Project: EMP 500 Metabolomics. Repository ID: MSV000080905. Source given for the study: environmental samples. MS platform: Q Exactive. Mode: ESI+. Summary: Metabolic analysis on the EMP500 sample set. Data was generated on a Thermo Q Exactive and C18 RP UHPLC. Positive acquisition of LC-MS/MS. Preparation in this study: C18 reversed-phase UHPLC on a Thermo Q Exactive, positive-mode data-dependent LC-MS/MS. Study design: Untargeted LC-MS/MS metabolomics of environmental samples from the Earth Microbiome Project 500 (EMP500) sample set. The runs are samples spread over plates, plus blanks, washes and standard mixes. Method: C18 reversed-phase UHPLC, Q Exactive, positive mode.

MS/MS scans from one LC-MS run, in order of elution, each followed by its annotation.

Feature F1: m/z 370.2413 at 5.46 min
370.2418 100 C20H36NO3S+ (precursor)
352.2310 65 C20H34NO2S+
142.0324 8 C6H8NOS+
353.2341 8
324.2354 8 C19H34NOS+
210.0948 4 C11H16NOS+
338.2152 4 C19H32NO2S+
95.0856 3 C7H11+
80.9478 2
352.1863 1
109.1013 1
81.0702 1
123.1170 1
Assignment: The ion is C20H36NO3S+.

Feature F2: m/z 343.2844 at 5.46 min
311.2577 100
95.0856 96 C7H11+
81.0701 92 C6H9+
279.2322 58 C18H31O2+
67.0546 46 C5H7+
251.2376 44
121.1015 44 C9H13+
71.0859 43 C5H11+
155.1431 41 C10H19O+
107.0857 40 C8H11+
69.0703 37 C5H9+
109.1012 36 C8H13+
93.0699 36 C7H9+
57.0703 33 C4H9+
Assignment: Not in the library, but it fragments like 8-hydroxy-8-(3-octyloxiran-2-yl)octanoic acid (CCCCCCCCC1OC1C(O)CCCCCCC(=O)O) offset by +28.0313 = +C2H4. (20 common, 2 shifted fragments) Likely C20H38O4, observed as [M+H]+. The formula is firmer than the structure.

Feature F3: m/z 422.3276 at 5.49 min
150.0777 100 C6H8N5+
422.3282 22 C26H40N5+ (precursor)
162.0777 18 C7H8N5+
109.1014 3
81.0701 3
151.0820 2
95.0855 2
Assignment: C26H40N5+; most likely C26H40N5 as [M]+. No structure assigned.
Chance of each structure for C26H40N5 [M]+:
- 0.17 CC(=CC[n+]1cn(C)c2ncnc(N)c21)CCC1(C)C(C)CCC2(C)C(C)=CCCC21
- 0.13 CC(=CCn1c[n+](C)c2ncnc(N)c21)CCC1(C)C2=CCCC(C)(C)C2CCC1C
- 0.12 CC(=CCn1c[n+](C)c2c(N)ncnc21)CCC1(C)C(C)CCC2(C)C(C)=CCCC21
- 0.07 agelasine D, C=C1CCC2C(C)(C)CCCC2(C)C1CCC(C)=CCn1c[n+](C)c2ncnc(N)c21
- 0.07 CC(=CC[N+]1=CN(C)c2nncc(N)c21)CCC1(C)C2=CCCC(C)(C)C2CCC1C
- 0.44 none of these

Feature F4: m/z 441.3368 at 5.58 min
109.1013 100 C8H13+
151.1120 72 C10H15O+
123.1169 58 C9H15+
69.0703 53 C5H9+
81.0701 49 C6H9+
107.0856 38 C8H11+
95.0856 37 C7H11+
109.0649 30 C7H9O+
147.1170 26 C11H15+
121.1013 24 C9H13+
163.1483 19 C12H19+
123.0804 18 C8H11O+
93.0699 18 C7H9+
57.0704 17 C4H9+
Assignment: Level 3: related to the [M+H-H2O]+ ion of enoxolone, CC1(C(=O)O)CCC2(C)CCC3(C)C(=CC(=O)C4C5(C)CCC(O)C(C)(C)C5CCC43C)C2C1, with -C (-12.0000 Da). (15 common, 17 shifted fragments) Ion formula C29H45O3+. The link is tentative.

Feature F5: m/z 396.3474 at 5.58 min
396.3478 100 C24H46NO3+ (precursor)
378.3375 16 C24H44NO2+
100.1120 10 C6H14N+
80.9480 9
95.0856 5 C7H11+
296.2580 5 C18H34NO2+
109.1012 5 C8H13+
81.0700 4 C6H9+
69.0702 4 C5H9+
83.0857 4 C6H11+
93.0698 2 C7H9+
123.1170 2 C9H15+
55.0548 2 C4H7+
184.8894 2
Assignment: The ion is C24H46NO3+.

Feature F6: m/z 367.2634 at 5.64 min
205.1589 100 C14H21O+
157.1016 54 C12H13+
121.1015 54 C9H13+
95.0856 53 C7H11+
119.0859 46 C9H11+
93.0699 46 C7H9+
145.1015 41 C11H13+
105.0699 41 C8H9+
135.0800 39 C9H11O+
107.0858 36 C8H11+
133.1009 32 C10H13+
367.2634 32 C25H35O2+ (precursor)
191.1433 27 C13H19O+
143.0858 26 C11H11+
Assignment: The ion is C25H35O2+.
Chance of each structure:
- 0.20 CC(C=O)=CC=CC=C(C)C=CC=C(C)C=CC1(O)C(C)(C)CCCC1(C)O as [M+H-H2O]+
- 0.08 CC(C=O)=CC=CC=C(C)C=CC=C(C)C1C=C2C(C)(C)CCCC2(C)O1 as [M+H]+
- 0.03 3-hydroxy-12'-apo-beta-carotenal, CC(C=O)=CC=CC=C(C)C=CC=C(C)C=CC1=C(C)CC(O)CC1(C)C as [M+H]+
- 0.69 none of these

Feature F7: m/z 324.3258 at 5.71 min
284.2946 100 C18H38NO+
324.3260 31 C21H42NO+ (precursor)
88.1122 17 C5H14N+
71.0859 10 C5H11+
57.0704 7 C4H9+
69.0701 5 C5H9+
88.0758 5 C4H10NO+
83.0857 4
80.9481 3
81.0701 3
102.0916 3
85.1013 3
97.1012 3
121.1016 3
Assignment: The ion is C21H42NO+.

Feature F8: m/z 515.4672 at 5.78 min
95.0856 100 C7H11+
81.0701 76 C6H9+
109.1013 62 C8H13+
67.0546 34 C5H7+
97.1013 33 C7H13+
83.0857 27 C6H11+
123.1169 26 C9H15+
121.1011 22 C9H13+
69.0702 21 C5H9+
111.1169 14 C8H15+
135.1170 14 C10H15+
57.0704 14 C4H9+
443.4238 13 C31H55O+
137.1327 12 C10H17+
Assignment: C31H63O5+; most likely C31H62O5 as [M+H]+. No structure assigned.
Chance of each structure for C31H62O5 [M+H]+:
- 0.14 2-[2,2,3,3-tetrakis(2-hydroxyethyl)cyclohenicosyl]ethanol, OCCC1CCCCCCCCCCCCCCCCCCC(CCO)(CCO)C1(CCO)CCO
- 0.06 [2,2,3,3-tetrakis(hydroxymethyl)cyclohexacosyl]methanol, OCC1CCCCCCCCCCCCCCCCCCCCCCCC(CO)(CO)C1(CO)CO
- 0.80 none of these

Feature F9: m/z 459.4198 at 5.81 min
415.3941 100 C29H51O+
416.3973 12
81.0701 12 C6H9+
95.0856 12 C7H11+
441.4096 8 C31H53O+
67.0546 6 C5H7+
69.0703 6 C5H9+
109.1013 6 C8H13+
107.0855 6 C8H11+
83.0858 6 C6H11+
121.1013 5 C9H13+
109.0650 5 C7H9O+
93.0700 5 C7H9+
97.1013 5 C7H13+
Assignment: Ion formula probably C31H55O2+.

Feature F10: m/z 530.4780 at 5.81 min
417.3732 100 C28H49O2+
81.0337 21 C5H5O+
95.0856 18 C7H11+
459.4200 16 C31H55O2+
81.0701 15 C6H9+
399.3629 12 C28H47O+
415.3938 11 C29H51O+
418.3766 11
109.1013 10 C8H13+
121.1013 9 C9H13+
433.4044 9 C29H53O2+
67.0546 8 C5H7+
119.0857 8 C9H11+
83.0857 7 C6H11+
Assignment: C31H64NO5+; most likely C31H60O5 as [M+NH4]+. No structure assigned.

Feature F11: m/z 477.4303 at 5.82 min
417.3731 100 C28H49O2+
81.0337 71 C5H5O+
95.0856 56 C7H11+
81.0701 47 C6H9+
67.0546 30 C5H7+
109.1013 29 C8H13+
399.3627 23 C28H47O+
119.0857 23 C9H11+
121.1013 22 C9H13+
83.0857 20 C6H11+
133.1013 20 C10H13+
69.0702 20 C5H9+
95.0492 19 C6H7O+
93.0700 18 C7H9+
Assignment: C31H57O3+; most likely C31H56O3 as [M+H]+. No structure assigned.

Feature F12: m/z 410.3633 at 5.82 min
410.3634 100 C25H48NO3+ (precursor)
392.3531 13 C25H46NO2+
142.1592 7 C9H20N+
268.2272 4 C16H30NO2+
250.2168 3 C16H28NO+
69.0703 3 C5H9+
114.1279 3 C7H16N+
95.0859 3 C7H11+
81.0701 2 C6H9+
296.2574 2 C18H34NO2+
382.3685 2 C24H48NO2+
393.3568 2
57.0705 2 C4H9+
67.0547 1 C5H7+
Assignment: C25H48NO3+; most likely C25H47NO3 as [M+H]+. No structure assigned.

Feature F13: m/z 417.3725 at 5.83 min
81.0337 100 C5H5O+
417.3741 91 C28H49O2+ (precursor)
95.0856 84 C7H11+
81.0701 73 C6H9+
109.1011 54 C8H13+
67.0546 53 C5H7+
95.0492 52 C6H7O+
80.9478 42
121.1016 39 C9H13+
119.0858 38 C9H11+
83.0857 31 C6H11+
133.1013 29 C10H13+
93.0700 28 C7H9+
105.0704 27 C8H9+
Assignment: Ion formula probably C28H49O2+. May be an in-source fragment of F10.

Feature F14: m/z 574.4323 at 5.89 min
241.0709 100 C11H13O6+
195.0653 39 C10H11O4+
169.0499 38 C8H9O4+
151.0757 30 C9H11O2+
197.0808 30 C10H13O4+
223.0604 27 C11H11O5+
71.0859 17 C5H11+
297.1330 16 C15H21O6+
169.0860 11 C9H13O3+
315.1429 10 C15H23O7+
141.0544 9 C7H9O3+
167.0706 9 C9H11O3+
57.0704 8 C4H9+
239.0547 8 C11H11O6+
Assignment: C31H60NO8+; most likely C31H56O8 as [M+NH4]+. No structure assigned.

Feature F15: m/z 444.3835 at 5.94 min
123.1169 100 C9H15+
109.1013 73 C8H13+
81.0701 26 C6H9+
107.0856 22 C8H11+
151.1120 13 C10H15O+
133.1013 11 C10H13+
95.0856 10 C7H11+
113.0961 8 C7H13O+
67.0546 7 C5H7+
121.1013 6 C9H13+
124.1202 4
149.1327 4 C11H17+
135.1169 3
93.0700 3
Assignment: The ion is C29H50NO2+. Likely class: Prenol lipids.

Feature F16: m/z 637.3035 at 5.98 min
545.2556 100 C34H33N4O3+
637.3038 65 C37H41N4O6+ (precursor)
605.2768 51 C36H37N4O5+
573.2527 12 C35H33N4O4+
133.0860 12
535.2690 11 C33H35N4O3+
606.2856 10
546.2614 10
299.7491 8
257.8237 8
485.2313 7
89.0600 7
183.1205 7
Assignment: C37H41N4O6+; most likely C37H40N4O6 as [M+H]+. No structure assigned. Likely class: Tetrapyrroles and derivatives.
Chance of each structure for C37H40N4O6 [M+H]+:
- 0.33 C=Cc1c(C)c2cc3[nH]c(cc4nc(c(CC(=O)OC)c5nc(cc1[nH]2)C(C)=C5C(=O)OC)C(CCC(=O)OC)C4C)c(C)c3C=C
- 0.03 C=Cc1cc2cc3[nH]c(cc4nc(cc5nc(cc1[nH]2)C(C)=C5CCC(=O)OC)C(CCC(=O)OC)=C4C)c(C)c3CCC(=O)OC
- 0.64 none of these

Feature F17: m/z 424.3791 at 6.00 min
424.3801 100 C26H50NO3+ (precursor)
109.1014 34 C8H13+
123.1169 21 C9H15+
69.0702 20 C5H9+
95.0859 19 C7H11+
151.1125 17 C10H15O+
406.3703 16 C26H48NO2+
81.0705 12 C6H9+
107.0862 6 C8H11+
259.2068 6
119.0860 6 C9H11+
67.0548 5 C5H7+
121.1017 4 C9H13+
135.1176 4 C10H15+
Assignment: C26H50NO3+; most likely C26H49NO3 as [M+H]+. No structure assigned.

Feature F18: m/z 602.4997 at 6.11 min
294.2426 100 C18H32NO2+
224.2377 68 C15H30N+
312.2536 52 C18H34NO3+
566.4791 39 C34H64NO5+
276.2325 36 C18H30NO+
84.0446 29 C4H6NO+
584.4896 26 C34H66NO6+
95.0856 18 C7H11+
272.2583 17 C16H34NO2+
248.2368 15 C17H30N+
100.0396 15 C4H6NO2+
69.0702 13 C5H9+
130.0501 13 C5H8NO3+
81.0702 13 C6H9+
Assignment: C34H68NO7+ fits the precursor and fragments; [M+H]+ of C34H67NO7. Structure not assigned.

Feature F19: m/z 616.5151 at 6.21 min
294.2427 100 C18H32NO2+
224.2374 60 C15H30N+
312.2526 51 C18H34NO3+
580.4969 42 C35H66NO5+
276.2329 35 C18H30NO+
84.0446 33 C4H6NO+
598.5051 25 C35H68NO6+
69.0705 17 C5H9+
109.1014 15 C8H13+
248.2386 9 C17H30N+
128.0708 9 C6H10NO2+
100.0395 9 C4H6NO2+
67.0546 8 C5H7+
95.0857 8 C7H11+
Assignment: C35H70NO7+; most likely C35H69NO7 as [M+H]+. No structure assigned.

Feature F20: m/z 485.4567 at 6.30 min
81.0701 100 C6H9+
97.1012 99 C7H13+
95.0856 90 C7H11+
69.0703 72 C5H9+
83.0858 67 C6H11+
109.1015 58 C8H13+
111.1170 36 C8H15+
57.0704 33 C4H9+
55.0548 29 C4H7+
123.1171 27 C9H15+
67.0547 17 C5H7+
409.4056 16 C27H53O2+
435.4176 14 C29H55O2+
423.4177 12 C28H55O2+
Assignment: C30H61O4+; most likely C30H60O4 as [M+H]+. No structure assigned.
Chance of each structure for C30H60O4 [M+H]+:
- 0.26 2-[1,2,2-tris(2-hydroxyethyl)cyclodocosyl]ethanol, OCCC1(CCO)CCCCCCCCCCCCCCCCCCCCC1(CCO)CCO
- 0.05 [1,2,2-tris(hydroxymethyl)cyclohexacosyl]methanol, OCC1(CO)CCCCCCCCCCCCCCCCCCCCCCCCC1(CO)CO
- 0.05 cyclotriacontane-1,1,2,2-tetrol, OC1(O)CCCCCCCCCCCCCCCCCCCCCCCCCCCCC1(O)O
- 0.64 none of these

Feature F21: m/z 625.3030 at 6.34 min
625.3041 100 C36H41N4O6+ (precursor)
551.2659 67 C33H35N4O4+
578.2517 37
463.2127 31
475.2127 13
75.0445 11 C3H7O2+
491.2152 11
518.2327 9
113.9215 7
89.0606 7
126.0869 7
79.9621 6
Assignment: C36H41N4O6+; most likely C36H40N4O6 as [M+H]+. No structure assigned. Likely class: Tetrapyrroles and derivatives.
Chance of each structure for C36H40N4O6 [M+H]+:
- 0.27 CCC1c2cc3[nH]c4c(c3C)C(=O)C(C(=O)OC)c4c3nc(cc4[nH]c(cc(n2)C1C)c(C(C)=O)c4C)C(C)C3CCC(=O)OC
- 0.14 COC(=O)CCc1c2[nH]c(c1C)C=c1[nH]c(c(C)c1C(C)=O)=Cc1[nH]c(c(C)c1C(C)=O)C=c1[nH]c(c(CCC(=O)OC)c1C)=C2
- 0.11 COC(=O)CCC1=C(C)c2cc3[nH]c(cc3C)cc3[nH]c(cc4nc(cc1n2)C(CCC(=O)OC)=C4C)c(CCC(=O)OC)c3C
- 0.48 none of these

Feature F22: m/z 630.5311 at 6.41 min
322.2741 100 C20H36NO2+
252.2688 83 C17H34N+
340.2852 59 C20H38NO3+
594.5095 38 C36H68NO5+
304.2639 36 C20H34NO+
84.0446 25
100.0395 25
612.5200 25 C36H70NO6+
130.0500 22
576.4990 18 C36H66NO4+
81.0702 18 C6H9+
276.2684 17 C19H34N+
83.0858 17 C6H11+
128.0708 16
Assignment: Ion formula probably C36H72NO7+.

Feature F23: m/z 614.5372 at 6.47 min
324.2908 100 C20H38NO2+
306.2789 39 C20H36NO+
578.5131 24 C36H68NO4+
110.0601 23 C6H8NO+
114.0551 12 C5H8NO2+
272.2593 10 C16H34NO2+
84.0445 9 C4H6NO+
71.0860 9 C5H11+
596.5234 8 C36H70NO5+
307.0087 6
225.8503 6
254.0214 6
536.6256 6
284.6991 6
Assignment: Level 4: C36H71NO6 | [M+H]+.

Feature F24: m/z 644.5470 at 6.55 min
322.2749 100 C20H36NO2+
252.2690 66 C17H34N+
340.2857 50 C20H38NO3+
304.2634 36 C20H34NO+
608.5271 31 C37H70NO5+
626.5326 23 C37H72NO6+
95.0856 22 C7H11+
84.0448 22 C4H6NO+
69.0704 19 C5H9+
100.0395 19 C4H6NO2+
81.0703 16 C6H9+
276.2684 15 C19H34N+
109.1013 10 C8H13+
130.0504 10 C5H8NO3+
Assignment: Ion formula probably C37H74NO7+.

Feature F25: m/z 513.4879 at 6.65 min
97.1013 100 C7H13+
83.0857 98 C6H11+
95.0856 86 C7H11+
69.0702 79 C5H9+
81.0701 76 C6H9+
109.1013 64 C8H13+
111.1169 47 C8H15+
67.0546 42 C5H7+
57.0704 39 C4H9+
123.1169 34 C9H15+
55.0548 31 C4H7+
71.0859 29 C5H11+
403.3932 21
121.1009 21 C9H13+
Assignment: The ion is C32H65O4+.
